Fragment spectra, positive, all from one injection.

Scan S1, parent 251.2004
strong (>30%): 95.0855 [C7H11+] 93.0700 [C7H9+] 81.0700 [C6H9+] 165.1275 [C11H17O+ loss of C5H10O] 107.0856 [C8H11+] 135.1169 [C10H15+] 69.0702 [C5H9+] 121.1012 [C9H13+] 109.1013 [C8H13+] 147.1171 [C11H15+] 251.2015 [precursor] 133.1012 [C10H13+] 127.1117 [C8H15O+] 67.0545 [C5H7+] 119.0855 [C9H11+] 175.1484 [C13H19+ loss of C3H8O2] 233.1897 [C16H25O+ loss of H2O]
medium (5-30%): 111.0806 [C7H11O+] 85.0650 [C5H9O+] 79.0544 [C6H7+] 215.1798 [C16H23+ loss of 2 H2O] 105.0699 [C8H9+] 71.0494 [C4H7O+] 123.0806 135.0805 [C9H11O+] 125.0965 [C8H13O+] 191.1792 [C14H23+ loss of C2H4O2] 99.0804 [C6H11O+] 155.1068 [C9H15O2+ loss of C7H12] 59.0496 [C3H7O+] 173.1327 [C13H17+ loss of C3H10O2] 123.1169 [C9H15+] 145.1014 151.1120 [C10H15O+] 159.1169 149.1322 [C11H17+]
What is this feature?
Composition C16H27O2+; not identified further. Likely class: Fatty Acyls. Observed at 3.6 min.

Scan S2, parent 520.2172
strong (>30%): 149.0599 [C9H9O2+]
medium (5-30%): 193.0861 [C11H13O3+] 105.0335 [C7H5O+] 150.0632 163.0755 [C10H11O2+]
weak (<5%): 99.0441 [C5H7O2+] 337.1278 293.1019 59.0496
Which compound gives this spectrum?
C26H34NO10+; most likely C26H30O10 as [M+NH4]+. No structure assigned. Likely class: Benzene and substituted derivatives. Observed at 3.9 min.
Ranked candidates for C26H30O10 [M+NH4]+: O=C(CCC(=O)OCCOCCOC(=O)c1ccccc1)OCCOCCOC(=O)c1ccccc1 (in silico), p=0.23; not listed, p=0.77

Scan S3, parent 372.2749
strong (>30%): 93.0700 [C7H9+]
medium (5-30%): 111.0804 [C7H11O+] 91.0543 [C7H7+] 85.0285 [C4H5O2+] 81.0700 [C6H9+] 125.0963 [C8H13O+] 95.0855 [C7H11+] 107.0856 [C8H11+] 83.0857 [C6H11+] 94.0732 109.1013 [C8H13+] 95.0493 [C6H7O+] 55.0183 [C3H3O+] 121.1012 [C9H13+] 55.0548 [C4H7+] 123.0804 99.0442 [C5H7O2+] 71.0494 [C4H7O+] 127.1119 [C8H15O+]
weak (<5%): 133.1014 [C10H13+] 67.0545 [C5H7+] 99.0803 [C6H11O+] 69.0702 [C5H9+] 97.1014 [C7H13+] 149.0962 [C10H13O+] 337.2373 [C20H33O4+ loss of H2O + NH3] 119.0855 [C9H11+] 147.1169 [C11H15+] 57.0703 [C4H9+] 167.1062 372.2722 [precursor] 163.1124 105.0699 209.1165 135.1169 109.0649
What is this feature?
Ion formula probably C20H38NO5+. Observed at 3.9 min.

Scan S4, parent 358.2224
strong (>30%): 163.0755 [C10H11O2+] 179.0703 [C10H11O3+] 121.0285 [C7H5O2+] 105.0335 [C7H5O+] 99.0441 [C5H7O2+] 71.0494 [C4H7O+]
medium (5-30%): 95.0856 [C7H11+] 153.0912 [C9H13O2+] 95.0492 [C6H7O+] 101.0598 [C5H9O2+] 81.0700 [C6H9+] 161.0599 [C10H9O2+] 107.0856 [C8H11+] 123.0806 93.0700 [C7H9+] 109.1012 [C8H13+] 151.1120 [C10H15O+] 125.0961 [C8H13O+] 121.1012 [C9H13+] 59.0496 [C3H7O+] 109.0649 [C7H9O+] 97.0649 [C6H9O+] 83.0493 [C5H7O+] 99.0805 [C6H11O+] 143.1066 [C8H15O2+] 57.0704 [C4H9+] 119.0855 [C9H11+] 85.0648 [C5H9O+] 165.0908 [C10H13O2+] 135.0803 [C9H11O+]
weak (<5%): 69.0702 [C5H9+] 111.0805 [C7H11O+] 55.0548 [C4H7+] 133.1012 [C10H13+] 67.0547 [C5H7+] 71.0858 [C5H11+]
What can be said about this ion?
Composition C18H32NO6+; not identified further. This ion alone may not settle the call. Observed at 3.7 min.

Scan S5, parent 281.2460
strong (>30%): 69.0702 [C5H9+] 83.0856 [C6H11+] 97.1012 [C7H13+] 95.0856 [C7H11+] 81.0700 [C6H9+] 57.0704 [C4H9+] 109.1012 [C8H13+] 71.0858 [C5H11+] 55.0547 [C4H7+] 133.1012 [C10H13+] 111.1169 [C8H15+] 67.0546 [C5H7+]
medium (5-30%): 245.2263 [C18H29+ loss of 2 H2O] 147.1169 [C11H15+] 161.1325 107.0856 [C8H11+] 123.1168 [C9H15+] 93.0699 [C7H9+] 119.0855 [C9H11+] 121.1012 [C9H13+] 85.1013 [C6H13+] 135.1168 [C10H15+] 263.2367 [C18H31O+ loss of H2O] 105.0699 [C8H9+] 175.1482 149.1326 [C11H17+] 151.1119 [C10H15O+] 137.0961 [C9H13O+] 91.0542 [C7H7+] 137.1325 [C10H17+] 165.1276 [C11H17O+] 179.1431 [C12H19O+] 97.0649 [C6H9O+] 123.0804 163.1481 [C12H19+] 189.1638
Annotation?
Composition C18H33O2+; not identified further. Likely class: Fatty Acyls. Observed at 3.8 min.

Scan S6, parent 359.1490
strong (>30%): 179.0703 [C10H11O3+] 163.0755 [C10H11O2+] 121.0285 [C7H5O2+] 105.0335 [C7H5O+]
medium (5-30%): 180.0737 164.0788 99.0441 [C5H7O2+] 109.1012 [C8H13+] 57.0704 [C4H9+] 71.0495 [C4H7O+] 83.0857 [C6H11+] 122.0318 189.1123 [C9H17O4+] 155.1068 [C9H15O2+]
weak (<5%): 95.0856 [C7H11+] 125.0962 [C8H13O+] 106.0368 107.0856 93.0699 67.0546 81.0700 83.0493 111.0806 69.0702 95.0492 127.1120 149.0598 137.0962 107.0492 121.1012 55.0547 175.0970 99.0805 101.0598
Which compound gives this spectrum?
C20H23O6+; most likely C20H22O6 as [M+H]+. No structure assigned. Likely class: Benzene and substituted derivatives. Observed at 3.7 min.

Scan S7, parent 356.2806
strong (>30%): 356.2801 [precursor] 151.1119 [C10H15O+] 95.0856 [C7H11+] 321.2424 [C20H33O3+ loss of H2O + NH3] 81.0701 [C6H9+] 296.2579 [C18H34NO2+ loss of C2H4O2] 93.0700 [C7H9+] 109.1013 [C8H13+] 107.0856 [C8H11+] 128.1434 121.1013 [C9H13+] 133.1013 [C10H13+] 142.1590 125.0963 [C8H13O+] 140.1070 221.1536 303.2312 [C20H31O2+ loss of 2 H2O + NH3] 183.1378 [C11H19O2+] 67.0546 [C5H7+] 123.1169 [C9H15+] 127.1119 [C8H15O+] 135.1169 [C10H15+] 69.0703 [C5H9+] 83.0857 [C6H11+]
medium (5-30%): 57.0703 [C4H9+] 119.0856 [C9H11+] 165.1273 [C11H17O+] 155.1070 [C9H15O2+] 193.1589 [C13H21O+] 109.0649 [C7H9O+] 71.0859 [C5H11+] 123.0805 261.2210 [C18H29O+ loss of C2H9NO3] 147.1169 [C11H15+] 55.0547 [C4H7+] 99.0806 [C6H11O+]
Best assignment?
Composition C20H38NO4+; not identified further. Observed at 3.9 min.

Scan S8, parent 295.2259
strong (>30%): 277.2158 [C18H29O2+ loss of H2O] 81.0701 [C6H9+] 95.0856 [C7H11+] 67.0546 [C5H7+] 69.0702 [C5H9+] 93.0700 [C7H9+] 107.0856 [C8H11+] 153.1275 [C10H17O+] 295.2260 [precursor] 71.0858 [C5H11+] 83.0857 [C6H11+] 109.1013 [C8H13+] 133.1013 [C10H13+] 121.1012 [C9H13+] 123.0805 97.1012 [C7H13+] 125.0962 [C8H13O+] 99.0805 [C6H11O+] 79.0544 [C6H7+] 119.0856 [C9H11+] 105.0699 [C8H9+] 135.1169 [C10H15+] 259.2054 [C18H27O+ loss of 2 H2O]
medium (5-30%): 151.1119 [C10H15O+] 57.0704 [C4H9+] 55.0548 [C4H7+] 147.1169 [C11H15+] 149.1326 [C11H17+] 55.0184 [C3H3O+] 91.0543 [C7H7+] 278.2192 161.1326 [C12H17+] 111.0805 [C7H11O+] 97.0649 [C6H9O+] 151.0756 [C9H11O2+] 137.0962 [C9H13O+]
Which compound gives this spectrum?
Composition C18H31O3+; not identified further. Observed at 3.7 min.

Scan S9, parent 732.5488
strong (>30%): 59.0496 [C3H7O+] 117.0911 [C6H13O2+]
medium (5-30%): 175.1330 [C9H19O3+] 57.0340 [C3H5O+] 115.0755 [C6H11O2+]
weak (<5%): 233.1749 447.3470 60.0529 99.0806
Annotation?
PPG (12), CC(O)COC(C)COC(C)COC(C)COC(C)COC(C)COC(C)COC(C)COC(C)COC(C)COC(C)COC(C)CO; C36H74O13, [M+NH4]+. No standard was run. Likely class: Organooxygen compounds. Observed at 3.9 min.
Ranked candidates for C36H74O13 [M+NH4]+: PPG (12), CC(O)COC(C)COC(C)COC(C)COC(C)COC(C)COC(C)COC(C)COC(C)COC(C)COC(C)COC(C)CO, p=0.95; not listed, p=0.05

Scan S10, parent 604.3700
strong (>30%): 227.1281 [C12H19O4+] 125.0963 [C8H13O+] 213.1122 [C11H17O4+] 189.1124 [C9H17O4+] 59.0496 [C3H7O+] 97.1014 [C7H13+] 399.2379 [C21H35O7+] 83.0857 [C6H11+]
medium (5-30%): 123.1170 [C9H15+] 81.0701 [C6H9+] 109.1014 [C8H13+] 383.2068 [C20H31O7+] 107.0856 [C8H11+] 175.0967 [C8H15O4+] 133.1013 [C10H13+] 413.2556 [C22H37O7+] 228.1311 425.3420 [C29H45O2+] 95.0856 [C7H11+] 93.0700 [C7H9+] 569.3323 [C30H49O10+ loss of H2O + NH3] 111.0806 [C7H11O+] 55.0548 [C4H7+] 187.1328 [C10H19O3+] 67.0546 [C5H7+] 83.0493 [C5H7O+] 245.1384 [C12H21O5+] 157.0859 [C8H13O3+] 401.2192 [C20H33O8+] 171.1022 [C9H15O3+] 71.0495 [C4H7O+] 123.0808 153.0917 [C9H13O2+] 69.0703 [C5H9+] 85.0650 [C5H9O+] 135.0806 [C9H11O+]
Identity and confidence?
C30H54NO11+; most likely C30H50O11 as [M+NH4]+. No structure assigned. Likely class: Glycerolipids. Observed at 3.7 min.

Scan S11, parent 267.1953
strong (>30%): 125.0962 [C8H13O+] 107.0856 [C8H11+]
medium (5-30%): 81.0701 [C6H9+] 249.1850 [C16H25O2+ loss of H2O] 55.0184 [C3H3O+] 95.0856 [C7H11+] 147.1169 [C11H15+] 121.1013 [C9H13+] 181.1225 69.0702 [C5H9+] 79.0544 [C6H7+] 55.0547 [C4H7+] 97.1012 [C7H13+] 93.0699 [C7H9+] 57.0704 [C4H9+] 83.0857 [C6H11+] 119.0857 [C9H11+] 109.1014 [C8H13+] 99.0440 123.1169 [C9H15+] 67.0546 [C5H7+] 165.1275 221.1905 105.0700 [C8H9+] 83.0492 [C5H7O+] 267.1953 [precursor] 126.0997 123.0805 127.1116 71.0858 [C5H11+] 109.0649 [C7H9O+] 133.1011 [C10H13+] 203.1799 209.1172 85.0650 [C5H9O+] 91.0543 [C7H7+]
What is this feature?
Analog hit: FA 18:3;O2 | [M+H-H2O]+ | delta -26.0157 | -C2H2. That gives C16H27O3+. Treat the relationship as a lead only. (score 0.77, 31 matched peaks). Observed at 3.7 min.

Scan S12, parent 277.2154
strong (>30%): 277.2161 [precursor] 93.0700 [C7H9+] 107.0856 [C8H11+] 81.0701 [C6H9+] 133.1012 [C10H13+] 121.1012 [C9H13+] 95.0856 [C7H11+]
medium (5-30%): 135.1169 [C10H15+] 147.1169 [C11H15+] 119.0856 [C9H11+] 109.1012 [C8H13+] 149.1326 [C11H17+] 79.0545 [C6H7+] 105.0700 [C8H9+] 69.0702 [C5H9+] 67.0546 [C5H7+] 99.0805 [C6H11O+] 259.2052 [C18H27O+ loss of H2O] 161.1327 [C12H17+] 217.1953 [C16H25+ loss of C2H4O2] 71.0859 [C5H11+] 151.1119 [C10H15O+] 91.0542 [C7H7+] 241.1945 [C18H25+ loss of 2 H2O] 123.0804 193.1224 [C12H17O2+ loss of C6H12] 83.0857 [C6H11+] 159.1167 [C12H15+] 145.1012 [C11H13+] 123.1169 [C9H15+] 157.1011 163.1116 [C11H15O+] 55.0548 [C4H7+] 109.0648 [C7H9O+] 125.0962 [C8H13O+] 173.1328 [C13H17+]
Which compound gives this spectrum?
Composition C18H29O2+; not identified further. Observed at 3.7 min.

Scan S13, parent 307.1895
strong (>30%): 99.0805 [C6H11O+] 71.0859 [C5H11+] 191.1068 [C12H15O2+]
medium (5-30%): 307.1896 [precursor] 209.1174 [C12H17O3+ loss of C6H10O] 153.0911 [C9H13O2+] 81.0701 [C6H9+] 289.1801 [C18H25O3+ loss of H2O] 173.0962 [C12H13O+] 95.0856 [C7H11+] 192.1103 97.0648 [C6H9O+] 179.1068 [C11H15O2+] 163.1115 [C11H15O+] 123.0443 [C7H7O2+] 145.1012 [C11H13+] 107.0857 [C8H11+] 109.0649 [C7H9O+] 109.1012 [C8H13+] 93.0699 [C7H9+] 131.0858 [C10H11+] 69.0702 [C5H9+] 121.1013 [C9H13+] 100.0837 123.0804 72.0892 149.0963 [C10H13O+] 119.0855 [C9H11+] 67.0546 [C5H7+]
weak (<5%): 79.0544 [C6H7+] 165.0909 [C10H13O2+] 105.0700 [C8H9+] 147.0809 [C10H11O+] 57.0704 [C4H9+] 95.0489 [C6H7O+] 135.1167 [C10H15+]
Which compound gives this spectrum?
Composition C18H27O4+; not identified further. Observed at 3.8 min.

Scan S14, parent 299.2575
strong (>30%): 81.0700 [C6H9+] 95.0856 [C7H11+] 71.0858 [C5H11+] 83.0856 [C6H11+] 57.0704 [C4H9+] 97.1012 [C7H13+] 69.0702 [C5H9+] 109.1013 [C8H13+] 67.0546 [C5H7+] 123.1169 [C9H15+] 155.1431 [C10H19O+] 141.1274 [C9H17O+] 111.1169 [C8H15+] 245.2264 [C18H29+ loss of 3 H2O]
medium (5-30%): 85.1013 [C6H13+] 263.2368 [C18H31O+ loss of 2 H2O] 133.1013 [C10H13+] 107.0856 [C8H11+] 55.0547 [C4H7+] 93.0699 [C7H9+] 121.1013 [C9H13+] 147.1168 [C11H15+] 161.1326 [C12H17+] 137.1326 [C10H17+] 119.0856 [C9H11+] 299.2575 [precursor] 135.1169 [C10H15+] 253.2525 [C17H33O+ loss of CH2O2] 281.2475 [C18H33O2+ loss of H2O] 175.1483 149.1326 [C11H17+] 163.1481 [C12H19+] 165.1276 79.0544 [C6H7+] 125.1326 [C9H17+] 111.0805 [C7H11O+]
Which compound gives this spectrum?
C18H35O3+; most likely C18H34O3 as [M+H]+. No structure assigned. Likely class: Fatty Acyls. Observed at 3.9 min.
Ranked candidates for C18H34O3 [M+H]+: 9-Oxooctadecanoic acid, CCCCCCCCCC(=O)CCCCCCCC(=O)O, p=0.46; 10-Oxooctadecanoic acid, CCCCCCCCC(=O)CCCCCCCCC(=O)O, p=0.05; FA 18:1+1O, CCCCCCCCC1OC1CCCCCCCC(=O)O, p=0.04; not listed, p=0.45

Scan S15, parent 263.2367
strong (>30%): 263.2371 [precursor] 95.0856 [C7H11+] 81.0701 [C6H9+] 245.2264 [C18H29+ loss of H2O] 109.1013 [C8H13+] 121.1013 [C9H13+] 133.1015 [C10H13+] 67.0546 [C5H7+] 119.0856 [C9H11+] 135.1170 [C10H15+] 147.1170 [C11H15+] 105.0700 [C8H9+] 107.0858 [C8H11+] 69.0702 [C5H9+] 93.0699 [C7H9+] 123.1171 [C9H15+]
medium (5-30%): 161.1327 [C12H17+] 149.1326 [C11H17+] 163.1482 [C12H19+] 57.0704 [C4H9+] 71.0859 [C5H11+] 175.1489 [C13H19+ loss of C5H12O] 111.0805 [C7H11O+] 79.0544 [C6H7+] 91.0543 [C7H7+] 109.0649 [C7H9O+] 97.1013 [C7H13+] 137.1327 [C10H17+] 246.2301 97.0650 [C6H9O+] 85.0648 [C5H9O+] 95.0494 [C6H7O+] 137.0965 [C9H13O+] 149.0960 [C10H13O+] 99.0804 [C6H11O+] 113.0962 [C7H13O+]
Identity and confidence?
Composition C18H31O+; not identified further. Likely class: Fatty Acyls. Observed at 3.9 min.

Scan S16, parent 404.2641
strong (>30%): 369.2276 [C20H33O6+ loss of H2O + NH3] 189.1124 [C9H17O4+] 125.0962 [C8H13O+] 97.1012 [C7H13+]
medium (5-30%): 201.1485 [C11H21O3+] 370.2310 123.0806 387.2385 [C20H35O7+ loss of NH3] 227.1280 [C12H19O4+] 171.1018 [C9H15O3+] 81.0701 [C6H9+] 59.0497 [C3H7O+] 107.0856 [C8H11+] 55.0548 [C4H7+] 153.0911 [C9H13O2+] 95.0857 [C7H11+] 143.1068 [C8H15O2+] 243.1227 [C12H19O5+] 83.0857 [C6H11+] 67.0546 [C5H7+] 127.1120 [C8H15O+] 93.0700 [C7H9+] 109.1013 [C8H13+] 135.0804 [C9H11O+] 151.0755 [C9H11O2+] 79.0545 [C6H7+] 57.0704 [C4H9+] 97.0649 [C6H9O+] 111.0805 [C7H11O+] 187.0968 [C9H15O4+] 101.0598 [C5H9O2+] 85.0650 [C5H9O+] 388.2404 105.0700 [C8H9+] 190.1154 126.0995
What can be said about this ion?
C20H38NO7+; most likely C20H34O7 as [M+NH4]+. No structure assigned. Observed at 3.7 min.

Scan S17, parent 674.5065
strong (>30%): 59.0496 [C3H7O+] 117.0911 [C6H13O2+]
medium (5-30%): 175.1330 [C9H19O3+] 57.0340 [C3H5O+]
weak (<5%): 89.0598 [C4H9O2+ (*COC(C)CO)] 115.0755 [C6H11O2+] 233.1750 447.3470 227.1281 60.0530 133.0860 99.0806
Identity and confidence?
PPG (11), CC(O)COC(C)COC(C)COC(C)COC(C)COC(C)COC(C)COC(C)COC(C)COC(C)COC(C)CO; C33H68O12, [M+NH4]+. No standard was run. Likely class: Organooxygen compounds. Observed at 3.7 min.
Ranked candidates for C33H68O12 [M+NH4]+: PPG (11), CC(O)COC(C)COC(C)COC(C)COC(C)COC(C)COC(C)COC(C)COC(C)COC(C)COC(C)CO, p=0.94; not listed, p=0.06

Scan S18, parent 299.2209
strong (>30%): 281.2108 [C17H29O3+ loss of H2O] 263.2005 [C17H27O2+ loss of 2 H2O]
medium (5-30%): 151.1119 [C10H15O+] 282.2142 71.0858 [C5H11+] 95.0856 [C7H11+] 99.0805 [C6H11O+] 109.1013 [C8H13+] 81.0700 [C6H9+] 93.0699 [C7H9+] 67.0546 [C5H7+] 264.2037 137.0962 [C9H13O+] 83.0857 [C6H11+] 69.0702 [C5H9+] 97.1013 [C7H13+] 121.1012 [C9H13+] 107.0856 [C8H11+] 95.0492 [C6H7O+] 119.0856 [C9H11+] 57.0704 [C4H9+] 147.1168 [C11H15+] 165.1278 [C11H17O+] 79.0544 [C6H7+] 55.0547 [C4H7+] 91.0543 [C7H7+] 105.0335 280.2347
weak (<5%): 125.0962 [C8H13O+] 135.1169 [C10H15+] 155.1069 [C9H15O2+] 111.0805 [C7H11O+] 133.1013 [C10H13+] 105.0699 [C8H9+] 149.0963 [C10H13O+] 123.1168 [C9H15+]
Identity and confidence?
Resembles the [M+H]+ spectrum of FA 18:2;O (m/z 297.2424); the precursor differs by +O -CH2. Formula C17H30O4, [M+H]+. The link is tentative. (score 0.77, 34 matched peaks). Observed at 3.7 min.

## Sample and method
Sample origin: Homo sapiens
Mass spectrometer: Q Exactive
Material: oral cavity swab
Extract: ethanol-water (9:1)
Time: day 3
Method: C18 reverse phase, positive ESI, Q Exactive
